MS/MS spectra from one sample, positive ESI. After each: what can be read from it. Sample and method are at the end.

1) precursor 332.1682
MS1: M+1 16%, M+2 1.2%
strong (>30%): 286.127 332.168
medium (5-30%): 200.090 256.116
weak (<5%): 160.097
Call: The ion is C13H27NNaO7+. Another ion of the same compound would help confirm this. Estimated probability 0.92. tR 0.8 min. Collision energy 27.5.
Fragment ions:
- 332.168 C13H27NNaO7+ precursor
- 286.127 C11H21NNaO6+ (C2H6O lost)
- 256.116 C10H19NNaO5+ (C3H8O2 lost)
- 200.090 C7H15NNaO4+ (C6H12O3 lost)

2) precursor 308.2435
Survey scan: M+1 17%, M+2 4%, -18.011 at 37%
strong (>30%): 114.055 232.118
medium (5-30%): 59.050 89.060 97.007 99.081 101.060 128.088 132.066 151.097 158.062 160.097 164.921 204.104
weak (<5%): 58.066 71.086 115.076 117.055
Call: The ion is C15H34NO5+. Another ion of the same compound would help confirm this. Estimated probability 0.93. tR 0.9 min. Collision energy 27.5.
Fragment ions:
- 160.097 C7H14NO3+ (C8H20O2 lost)
- 151.097 C6H15O4+ (C9H19NO lost)
- 132.066 C5H10NO3+ (C10H24O2 lost)
- 115.076 C6H11O2+ (C9H23NO3 lost)
- 114.055 C5H8NO2+ (C10H26O3 lost)
- 101.060 C5H9O2+
- 99.081 C6H11O+
- 89.060 C4H9O2+
- 71.086 C5H11+
- 59.050 C3H7O+

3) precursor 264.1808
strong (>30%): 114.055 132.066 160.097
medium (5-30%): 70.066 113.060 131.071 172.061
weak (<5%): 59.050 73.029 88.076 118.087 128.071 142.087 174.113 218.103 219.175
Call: The ion is C12H26NO5+. Estimated probability 0.94. tR 0.9 min. Collision energy 27.5.
Fragment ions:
- 160.097 C7H14NO3+ (C5H12O2 lost)
- 132.066 C5H10NO3+ (C7H16O2 lost)
- 131.071 C6H11O3+ (C6H15NO2 lost)
- 128.071 C6H10NO2+ (C6H16O3 lost)
- 114.055 C5H8NO2+ (C7H18O3 lost)
- 113.060 C6H9O2+ (C6H17NO3 lost)
- 70.066 C4H8N+ (C8H18O5 lost)

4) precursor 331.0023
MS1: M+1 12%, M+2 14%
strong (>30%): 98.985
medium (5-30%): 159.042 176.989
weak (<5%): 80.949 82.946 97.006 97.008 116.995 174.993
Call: No confident match or formula. tR 1.0 min. Collision energy 27.5.

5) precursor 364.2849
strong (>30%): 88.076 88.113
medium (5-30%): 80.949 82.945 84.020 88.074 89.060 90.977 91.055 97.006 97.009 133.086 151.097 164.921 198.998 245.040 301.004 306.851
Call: The ion is C22H38NO3+. Estimated probability 0.97. tR 1.5 min. Collision energy 27.5.
Fragment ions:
- 91.055 C7H7+
- 88.113 C5H14N+
- 88.076 C4H10NO+
Candidates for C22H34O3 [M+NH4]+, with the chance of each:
- Ginkgolic acid, CCCCCCC=CCCCCCCCc1cccc(O)c1C(=O)O: 0.13
- none of these: 0.87

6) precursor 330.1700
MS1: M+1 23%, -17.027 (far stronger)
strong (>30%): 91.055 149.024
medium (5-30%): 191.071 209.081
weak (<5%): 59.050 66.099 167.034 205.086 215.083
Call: The ion is C19H24NO4+. Class: Benzene and substituted derivatives. Estimated probability 0.99. tR 1.6 min. Collision energy 27.5.
Fragment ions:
- 209.081 C11H13O4+ (C8H11N lost)
- 191.071 C11H11O3+ (C8H13NO lost)
- 149.024 C8H5O3+ (C11H19NO lost)
- 91.055 C7H7+

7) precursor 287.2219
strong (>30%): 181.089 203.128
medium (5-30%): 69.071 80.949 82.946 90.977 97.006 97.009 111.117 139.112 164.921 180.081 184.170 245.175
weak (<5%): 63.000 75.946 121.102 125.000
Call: Likely formula C16H30O4 ([M+H]+, ion C16H31O4+). Class: Fatty Acyls. Estimated probability 0.95. tR 2.4 min. Collision energy 27.5.
Fragment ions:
- 245.175 C13H25O4+ (C3H6 lost)
- 203.128 C10H19O4+ (C6H12 lost)
- 139.112 C9H15O+ (C7H16O3 lost)
- 121.102 C9H13+ (C7H18O4 lost)
- 111.117 C8H15+ (C8H16O4 lost)
- 69.071 C5H9+

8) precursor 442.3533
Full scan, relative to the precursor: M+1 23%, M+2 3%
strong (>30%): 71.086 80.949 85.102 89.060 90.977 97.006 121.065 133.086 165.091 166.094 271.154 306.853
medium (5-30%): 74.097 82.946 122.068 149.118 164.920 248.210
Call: The ion is C25H48NO5+. Estimated probability 0.98. tR 2.5 min. Collision energy 27.5.
Fragment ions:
- 271.154 C14H23O5+ (C11H25N lost)
- 165.091 C10H13O2+
- 149.118 C7H17O3+
- 121.065 C8H9O+
- 85.102 C6H13+
- 71.086 C5H11+

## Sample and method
Source: Homo sapiens
MS platform: Thermo Q Exactive Orbitrap
Study design: Time-resolved lipidomics of human TERT-hWA adipocyte spheroids during adipogenic differentiation, sampled at days 0, 6, 12 and 19. Lipids were separated into ACN (polar) and hexane (neutral) phases and analysed by LC-MS/MS.
Run details: treatment: adipogenic differentiation cocktail; material: Adipocyte spheroids; strain: TERT-hWA; time: day 12; method: hexane phase; reversed phase C18; positive mode; extract: hexane phase
Dataset: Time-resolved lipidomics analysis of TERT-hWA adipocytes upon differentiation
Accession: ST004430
